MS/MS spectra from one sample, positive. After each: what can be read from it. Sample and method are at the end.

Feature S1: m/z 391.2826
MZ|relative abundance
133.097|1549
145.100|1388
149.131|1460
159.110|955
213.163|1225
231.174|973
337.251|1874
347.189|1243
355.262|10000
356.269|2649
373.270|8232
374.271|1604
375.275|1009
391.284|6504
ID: Composition C24H39O4+; not identified further. Retention time: 317 s.
Peak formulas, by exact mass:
145.100: C11H13+
149.131: C11H17+
213.163: C16H21+
231.174: C16H23O+
337.251: C24H33O+
355.262: C24H35O2+
373.270: C24H37O3+
391.284: precursor

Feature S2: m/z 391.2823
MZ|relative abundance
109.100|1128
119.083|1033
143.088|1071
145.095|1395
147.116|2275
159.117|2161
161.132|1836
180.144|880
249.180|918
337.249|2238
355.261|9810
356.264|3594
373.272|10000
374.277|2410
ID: Composition C24H39O4+; not identified further. Likely class: Steroids and steroid derivatives. Retention time: 306 s.
Peak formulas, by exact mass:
109.100: C8H13+
147.116: C11H15+
159.117: C12H15+
161.132: C12H17+
337.249: C24H33O+
355.261: C24H35O2+
373.272: C24H37O3+

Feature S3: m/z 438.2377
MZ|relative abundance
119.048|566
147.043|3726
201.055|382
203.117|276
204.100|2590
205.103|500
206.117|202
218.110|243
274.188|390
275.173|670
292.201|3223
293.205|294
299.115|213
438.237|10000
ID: Formula C25H31N3O4, ion [M+H]+. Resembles Dicoumaroyl Spermidine (O=C(C=Cc1ccc(O)cc1)NCCCCNCCCNC(=O)C=Cc1ccc(O)cc1) but not peak for peak; possibly an isomer. Retention time: 174 s.
Peak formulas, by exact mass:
147.043: C9H7O2+
203.117: C12H15N2O+
275.173: C16H23N2O2+
292.201: C16H26N3O2+
438.237: precursor

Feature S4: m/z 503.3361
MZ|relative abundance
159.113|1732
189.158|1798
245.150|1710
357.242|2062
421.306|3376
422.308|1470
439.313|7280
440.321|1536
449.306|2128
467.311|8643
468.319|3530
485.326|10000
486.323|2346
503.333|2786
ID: Composition C30H47O6+; not identified further. Retention time: 346 s.
Peak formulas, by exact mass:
357.242: C23H33O3+
421.306: C29H41O2+
449.306: C30H41O3+
467.311: C30H43O4+
485.326: C30H45O5+
503.333: precursor

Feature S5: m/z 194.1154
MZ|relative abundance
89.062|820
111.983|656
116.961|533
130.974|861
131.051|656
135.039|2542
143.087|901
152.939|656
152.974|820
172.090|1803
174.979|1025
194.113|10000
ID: Unassigned. Retention time: 354 s.

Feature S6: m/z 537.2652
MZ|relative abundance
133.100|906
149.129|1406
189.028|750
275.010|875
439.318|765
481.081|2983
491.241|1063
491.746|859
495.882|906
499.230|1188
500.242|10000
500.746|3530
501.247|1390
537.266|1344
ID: No annotation. Retention time: 346 s.

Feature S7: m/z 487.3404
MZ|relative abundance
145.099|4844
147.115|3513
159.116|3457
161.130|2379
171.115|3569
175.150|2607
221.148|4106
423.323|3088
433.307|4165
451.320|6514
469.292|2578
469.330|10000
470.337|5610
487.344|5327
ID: Composition C30H47O5+; not identified further. Retention time: 296 s.
Peak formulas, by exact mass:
159.116: C12H15+
171.115: C13H15+
175.150: C13H19+
423.323: C29H43O2+
433.307: C30H41O2+
451.320: C30H43O3+
469.330: C30H45O4+
487.344: precursor

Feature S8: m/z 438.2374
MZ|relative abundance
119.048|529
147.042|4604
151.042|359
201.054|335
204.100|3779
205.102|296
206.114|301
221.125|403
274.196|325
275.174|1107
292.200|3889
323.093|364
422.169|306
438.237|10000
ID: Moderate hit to Dicoumaroyl Spermidine, O=C(C=Cc1ccc(O)cc1)NCCCCNCCCNC(=O)C=Cc1ccc(O)cc1; C25H31N3O4 as [M+H]+. The formula is firmer than the structure. Retention time: 174 s.
Peak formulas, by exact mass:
119.048: C8H7O+
204.100: C12H14NO2+
275.174: C16H23N2O2+
292.200: C16H26N3O2+
438.237: precursor

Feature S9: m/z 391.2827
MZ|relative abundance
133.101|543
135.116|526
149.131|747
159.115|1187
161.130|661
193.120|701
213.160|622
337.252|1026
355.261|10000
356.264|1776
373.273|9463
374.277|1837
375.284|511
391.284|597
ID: Composition C24H39O4+; not identified further. Likely class: Steroids and steroid derivatives. Retention time: 301 s.
Peak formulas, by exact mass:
133.101: C10H13+
135.116: C10H15+
149.131: C11H17+
159.115: C12H15+
337.252: C24H33O+
355.261: C24H35O2+
373.273: C24H37O3+
391.284: precursor

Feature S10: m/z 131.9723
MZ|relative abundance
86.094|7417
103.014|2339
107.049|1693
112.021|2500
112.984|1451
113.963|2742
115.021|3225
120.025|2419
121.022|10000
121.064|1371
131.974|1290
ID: Unassigned. Retention time: 159 s.

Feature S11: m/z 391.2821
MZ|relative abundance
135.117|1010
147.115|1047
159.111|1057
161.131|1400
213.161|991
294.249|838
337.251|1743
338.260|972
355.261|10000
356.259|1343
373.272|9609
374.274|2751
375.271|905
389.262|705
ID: C24H39O4+; most likely C24H38O4 as [M+H]+. No structure assigned. Likely class: Steroids and steroid derivatives. Retention time: 307 s.
Peak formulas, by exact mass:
135.117: C10H15+
161.131: C12H17+
213.161: C16H21+
337.251: C24H33O+
355.261: C24H35O2+
373.272: C24H37O3+

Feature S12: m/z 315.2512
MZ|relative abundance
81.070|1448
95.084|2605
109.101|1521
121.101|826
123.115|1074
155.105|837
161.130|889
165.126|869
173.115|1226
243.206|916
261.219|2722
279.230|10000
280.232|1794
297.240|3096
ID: Composition C18H35O4+; not identified further. Retention time: 367 s.
Peak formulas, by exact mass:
81.070: C6H9+
95.084: C7H11+
109.101: C8H13+
121.101: C9H13+
123.115: C9H15+
155.105: C9H15O2+
165.126: C11H17O+
261.219: C18H29O+
279.230: C18H31O2+
297.240: C18H33O3+

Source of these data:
Sample origin: Mus musculus
Instrument: maXis
Method: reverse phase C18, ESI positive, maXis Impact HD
Extract: ethanol-water (9:1)
Health: NASH,lean, adenomas
Strain: C57Bl/6
Genotype: wild type
Material: feces
Treatment: normal chow diet
Time: 11 months
Antibiotics: none
Title: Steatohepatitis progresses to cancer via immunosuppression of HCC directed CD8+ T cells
